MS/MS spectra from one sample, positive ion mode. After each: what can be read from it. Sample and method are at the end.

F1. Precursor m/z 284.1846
60.0803 8 C3H10N+
81.0692 3
84.9589 2
85.0277 100 C4H5O2+
95.0848 13 C7H11+
123.0794 5 C8H11O+
144.1008 2
225.1111 5 C12H17O4+ (loss of C3H9N)
268.9771 4
284.1843 8 precursor
-> Fragments are those of a acylcarnitine. Mass fits CAR 8:2, C15H25NO4, as [M+H]+. Double-bond position and branching are not determined. It comes off at 577 s.

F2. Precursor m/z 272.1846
55.0538 4
56.9645 4
57.0693 4 C4H9+
60.0804 8 C3H10N+
62.9814 5
77.9205 4
83.0848 5 C6H11+
84.9589 18
85.0276 100 C4H5O2+
111.0801 5 C7H11O+
125.9347 7
169.0489 9
192.0384 10
213.1112 7 C11H17O4+ (loss of C3H9N)
247.7784 4
272.1848 4 precursor
-> CAR 7:1, C14H25NO4, [M+H]+; acylcarnitine by its class-specific fragments. Double-bond position and branching are not determined. It comes off at 577 s.

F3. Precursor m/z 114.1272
55.0174 3
55.0538 100 C4H7+ (loss of C3H9N)
68.0489 16
69.0693 10 C5H9+ (loss of C2H7N)
70.0645 5 C4H8N+ (loss of C3H8)
72.0437 3
79.0535 3
84.0801 5 C5H10N+ (loss of C2H6)
86.0592 4
86.0706 5
96.0800 3
97.1004 3
114.1269 17 precursor
-> Composition C7H16N+; not identified further. It comes off at 555 s.

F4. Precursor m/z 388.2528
87.0434 4
89.0589 100 C4H9O2+ (*CCOCCO)
133.0850 50 C6H13O3+ (*CCOCCOCCO)
177.1111 12 C8H17O4+ (*CCOCCOCCOCCO)
371.2264 4
-> Best structure, with high confidence: Octaethylene glycol, OCCOCCOCCOCCOCCOCCOCCOCCO (C16H34O9, [M+NH4]+). Likely class: Organooxygen compounds. It comes off at 552 s.
Ranked candidates for C16H34O9 [M+NH4]+: 91% Octaethylene glycol, OCCOCCOCCOCCOCCOCCOCCOCCO; 9% other

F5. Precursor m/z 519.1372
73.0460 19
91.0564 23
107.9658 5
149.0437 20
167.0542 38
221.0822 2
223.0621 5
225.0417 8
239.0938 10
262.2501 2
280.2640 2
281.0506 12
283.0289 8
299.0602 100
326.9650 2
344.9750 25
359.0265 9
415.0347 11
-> Unknown. It comes off at 574 s.

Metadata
Source: Homo sapiens
Mass spectrometer: Orbitrap Fusion Lumos
Study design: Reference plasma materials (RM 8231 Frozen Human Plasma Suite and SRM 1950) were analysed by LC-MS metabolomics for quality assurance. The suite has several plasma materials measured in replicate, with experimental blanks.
Run details: material: plasma (NIST RM 8231 suite); group: suite 1 material B; extract: cold ethanol protein precipitation; method: C18 HSS T3, positive mode
Project: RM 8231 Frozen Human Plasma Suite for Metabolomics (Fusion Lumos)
